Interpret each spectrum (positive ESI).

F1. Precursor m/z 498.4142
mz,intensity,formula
403.360,5,
437.337,7,
438.344,6,
445.367,25,C29H49O3+ (2 H2O + NH3 lost)
458.401,6,
463.376,100,C29H51O4+ (H2O + NH3 lost)
464.385,14,C29H52O4+•
Result: Ion C29H56NO5+, likely [M+NH4]+ of C29H52O5; structure open. (p = 0.92). Eluted at 753 s.
Candidates for C29H52O5 [M+NH4]+, with the chance of each: CCCCCCCCCCCCC(O)CC1OC2OC3(C)CCC4C(C)CCC(C1C)C24OO3: 10% | not listed: 90%

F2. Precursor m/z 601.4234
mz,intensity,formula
109.101,100,C8H13+
110.106,5,
127.112,22,C8H15O+
145.100,6,C11H13+
157.104,8,
221.153,13,C14H21O2+
223.145,5,
261.160,5,
301.222,6,
313.208,4,
431.287,6,
601.426,5,C40H57O4+ (precursor)
Result: The ion is C40H57O4+. Likely class: Prenol lipids. (p = 1.00). Eluted at 758 s.

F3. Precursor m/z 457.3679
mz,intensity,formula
95.085,28,C7H11+
109.101,21,C8H13+
121.102,19,
137.132,18,C10H17+
149.132,16,C11H17+
177.164,84,C13H21+
189.162,34,C14H21+
191.177,35,
203.179,34,C15H23+
423.360,100,
439.355,84,C30H47O2+ (H2O lost)
440.356,18,
441.371,34,
457.366,64,C30H49O3+ (precursor)
Result: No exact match. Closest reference: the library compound, C=C(C)C1CCC2(COC(C)=O)CCC3(C)C(CCC4C5(C)CCC(=O)C(C)(C)C5CCC43C)C12 ([M+H]+ 483.3833), shifted by -26.0157 (-C2H2). (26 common, 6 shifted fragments) Formula C30H48O3, [M+H]+. Probably C2H2 fewer; the site is not known. Treat the relationship as a lead only. Eluted at 764 s.

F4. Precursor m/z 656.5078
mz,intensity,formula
123.080,14,C8H11O+
133.100,13,
197.118,20,C14H15N+•
215.125,17,
227.128,24,C12H19O4+
229.143,28,C12H21O4+
273.184,41,C18H25O2+
291.192,20,
313.272,100,C19H37O3+
347.219,20,C21H31O4+
365.229,25,
467.370,17,C28H51O5+
585.449,16,C37H61O5+ (H9NO3 lost)
603.458,40,C37H63O6+ (2 H2O + NH3 lost)
Result: The ion is C37H70NO8+. (p = 0.98). Eluted at 787 s.

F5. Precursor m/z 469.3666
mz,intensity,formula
107.085,14,C8H11+
109.100,12,C8H13+
123.117,16,C9H15+
133.102,29,
135.116,31,C10H15+
145.100,16,C11H13+
149.132,14,C11H17+
159.115,14,C12H15+
175.149,14,C13H19+
177.126,11,C12H17O+
191.141,13,C13H19O+
329.246,100,C22H33O2+
451.354,43,C31H47O2+ (H2O lost)
469.367,81,C31H49O3+ (precursor)
Result: The ion is C31H49O3+. (p = 1.00). Eluted at 788 s.

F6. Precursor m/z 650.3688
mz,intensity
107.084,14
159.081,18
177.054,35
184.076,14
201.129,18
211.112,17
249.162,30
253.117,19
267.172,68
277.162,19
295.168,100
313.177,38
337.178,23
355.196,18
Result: Unassigned. Eluted at 799 s.

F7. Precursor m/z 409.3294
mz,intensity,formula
125.021,5,
125.132,5,C9H17+
183.101,4,C10H15O3+
195.102,6,C11H15O3+
253.183,5,
279.195,5,C17H27O3+
345.314,8,C24H41O+ (CH2O2 + H2O lost)
355.299,5,C25H39O+ (3 H2O lost)
373.311,14,C25H41O2+ (2 H2O lost)
391.319,100,C25H43O3+ (H2O lost)
392.326,19,C25H44O3+•
409.333,12,C25H45O4+ (precursor)
Result: Ion C25H45O4+, likely [M+H]+ of C25H44O4; structure open. (p = 0.94). Eluted at 810 s.

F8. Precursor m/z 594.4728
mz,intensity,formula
135.117,6,C10H15+
147.116,10,
161.133,9,C12H17+
175.148,5,C13H19+
397.382,100,C29H49+
398.385,19,
Result: Level 3: C35H60O6 | [M+NH4]+ | Daucosterol or isomer | CCC(CCC(C)C1CCC2C3CC=C4CC(OC5OC(CO)C(O)C(O)C5O)CCC4(C)C3CCC12C)C(C)C. Eluted at 822 s.

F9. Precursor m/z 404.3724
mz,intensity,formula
95.091,10,
97.100,7,
109.103,7,
123.119,6,
137.057,10,
277.287,13,C20H37+
295.299,79,C20H39O+
296.304,9,
313.305,7,
369.336,100,C23H45O3+ (H2O + NH3 lost)
370.343,22,
386.349,5,
387.345,28,C23H47O4+ (NH3 lost)
388.354,5,
Result: Ion C23H50NO4+, likely [M+NH4]+ of C23H46O4; structure open. (p = 0.93). Eluted at 840 s.

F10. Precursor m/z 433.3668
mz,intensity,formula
147.117,4,C11H15+
157.101,7,C12H13+
159.116,6,C12H15+
173.134,7,
175.112,5,
369.351,9,C27H45+ (CH2O2 + H2O lost)
379.336,60,C28H43+ (3 H2O lost)
380.340,12,
397.346,100,C28H45O+ (2 H2O lost)
398.350,23,
415.356,16,C28H47O2+ (H2O lost)
433.372,8,
Result: Level 3: related to the [M+H]+ ion of cholestan-6-oxo-3,5-diol (LMST01010126), CC(C)CCCC(C)C1CCC2C3CC(=O)C4(O)CC(O)CCC4(C)C3CCC12C, with +CH2 (+14.0157 Da). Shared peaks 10, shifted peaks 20. That gives C28H48O3 ([M+H]+). The link is tentative. Eluted at 852 s.

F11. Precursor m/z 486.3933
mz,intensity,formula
123.116,9,C9H15+
133.103,6,
135.116,9,C10H15+
149.130,7,
161.130,6,
311.235,6,C22H31O+
329.248,100,C22H33O2+
330.254,10,
441.374,6,C30H49O2+ (CH3NO lost)
451.357,61,C31H47O2+ (H2O + NH3 lost)
452.359,8,
469.368,73,C31H49O3+ (NH3 lost)
470.370,11,
486.396,24,C31H52NO3+ (precursor)
Result: The ion is C31H52NO3+. (p = 1.00). Eluted at 854 s.

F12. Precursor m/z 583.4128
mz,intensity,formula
109.102,100,C8H13+
119.085,8,C9H11+
127.111,35,C8H15O+
133.065,26,C9H9O+
139.112,9,
157.101,16,C12H13+
191.142,11,C13H19O+
203.142,55,C14H19O+
209.132,10,C16H17+
211.147,8,C16H19+
217.158,8,C15H21O+
221.152,11,C14H21O2+
283.207,11,
583.413,25,C40H55O3+ (precursor)
Result: Ion C40H55O3+, likely [M+H]+ of C40H54O3; structure open. (p = 0.92). Eluted at 859 s.
Candidates for C40H54O3 [M+H]+, with the chance of each: CC(C#CC1=C(C)CC(O)CC1(C)C)=CC=CC(C)=CC=CC=C(C)C=CC=C(C)C=CC(=O)C1(C)CC(O)CC1(C)C (in silico): 10% | CC(C=CC=C(C)C=CC1=C(C)C(=O)CCC1(C)C)=CC=CC=C(C)C=CC=C(C)C=CC1C(C)C(=O)C(O)CC1(C)C: 6% | not listed: 84%

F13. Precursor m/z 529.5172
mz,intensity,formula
81.070,8,C6H9+
83.086,7,C6H11+
95.087,14,
97.101,14,C7H13+
109.101,7,C8H13+
111.116,10,C8H15+
123.117,12,C9H15+
125.133,8,C9H17+
135.119,7,
193.193,7,
255.155,8,
457.477,32,C33H61+ (H8O4 lost)
475.486,100,C33H63O+ (3 H2O lost)
476.489,21,
Result: The ion is C33H69O4+. (p = 0.99). Eluted at 861 s.

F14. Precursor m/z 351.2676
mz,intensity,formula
95.086,54,C7H11+
107.086,34,C8H11+
119.086,41,
121.104,29,
131.086,48,
133.100,38,
145.101,46,C11H13+
149.096,33,C10H13O+
157.102,43,
159.115,35,
161.095,100,C11H13O+
175.147,34,C13H19+
177.164,55,C13H21+
351.269,88,C25H35O+ (precursor)
Result: The ion is C25H35O+. Likely class: Prenol lipids. (p = 1.00). Eluted at 864 s.

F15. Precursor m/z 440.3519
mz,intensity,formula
109.101,8,C8H13+
135.117,5,C10H15+
149.132,7,C11H17+
151.076,100,C9H11O2+
191.179,8,C14H23+
203.178,5,C15H23+
205.122,24,C13H17O2+
205.194,10,C15H25+
217.121,6,C14H17O2+
217.194,8,C16H25+
219.138,12,C14H19O2+
273.257,9,C20H33+
423.325,62,C29H43O2+ (NH3 lost)
424.329,15,
Result: The ion is C29H46NO2+. (p = 0.90). Eluted at 890 s.

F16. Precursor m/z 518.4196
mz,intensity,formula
95.085,9,C7H11+
109.103,15,
147.117,9,C11H15+
149.133,17,
161.131,19,
175.151,11,
189.164,13,C14H21+
191.178,25,C14H23+
203.179,22,C15H23+
205.194,12,C15H25+
217.194,9,C16H25+
423.363,10,C30H47O+ (C2H9NO3 lost)
441.371,100,C30H49O2+ (C2H7NO2 lost)
442.376,20,
Result: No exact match. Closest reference: a known compound, CC(=O)OC1CC(=O)C2(C)C(CCC3(C)C2CCC2C4(C)CCC(C(C)C)=C4CCC23C)C1(C)C ([M+NH4]+ 500.4098), shifted by +18.0106 (+H2O). (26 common, 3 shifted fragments) That gives C32H56NO4+. Treat the relationship as a lead only. Eluted at 892 s.

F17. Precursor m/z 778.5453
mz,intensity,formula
149.133,7,C11H17+
247.204,17,C17H27O+
259.204,10,C18H27O+
261.220,13,C18H29O+
321.241,100,C20H33O3+
322.243,10,
323.257,13,C20H35O3+
333.244,10,C24H31N+•
335.257,100,C21H35O3+
336.261,8,
337.272,12,C21H37O3+
581.452,23,C38H61O4+
599.464,93,C38H63O5+
600.468,18,
Result: [M+NH4]+ of MGDG 17:3_18:3, C44H72O10 (rule-based lipid annotation). Eluted at 897 s.

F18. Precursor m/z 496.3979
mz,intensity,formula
121.100,11,
155.070,34,C8H11O3+
163.150,13,
191.179,10,C14H23+
241.144,17,C13H21O4+
313.271,18,C19H37O3+
317.321,71,C23H41+
335.328,100,C23H43O+
336.336,13,
353.338,48,C23H45O2+
354.343,13,
419.351,46,C27H47O3+ (C2H7NO2 lost)
461.366,16,
479.374,20,C29H51O5+ (NH3 lost)
Result: Ion C29H54NO5+, likely [M+NH4]+ of C29H50O5; structure open. (p = 0.97). Eluted at 915 s.

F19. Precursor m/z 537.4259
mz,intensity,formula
79.054,18,C6H7+
80.057,19,
89.056,23,
157.975,20,
189.163,37,C14H21+
191.140,33,
191.178,29,C14H23+
281.288,24,
282.279,20,C18H36NO+
299.294,20,C19H39O2+
299.303,27,C18H39N2O+
441.372,71,C30H49O2+ (CH8N2O3 lost)
442.375,100,
501.396,34,
Result: The ion is C31H57N2O5+. This ion alone may not settle the call. (p = 0.96). Eluted at 917 s.

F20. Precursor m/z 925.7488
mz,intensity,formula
139.076,18,C8H11O2+
193.087,9,
289.289,15,C21H37+
307.299,16,C21H39O+
427.356,6,C29H47O2+
445.369,100,C29H49O3+
446.372,22,
463.377,6,C29H51O4+
Result: The ion is C58H101O8+. (p = 0.90). Eluted at 937 s.

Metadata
Source given for the study: eudicotyledons
MS platform: Maxis II q-TOF
Preparation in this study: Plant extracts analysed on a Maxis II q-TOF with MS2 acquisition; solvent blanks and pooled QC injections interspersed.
Data set: Various plant parts
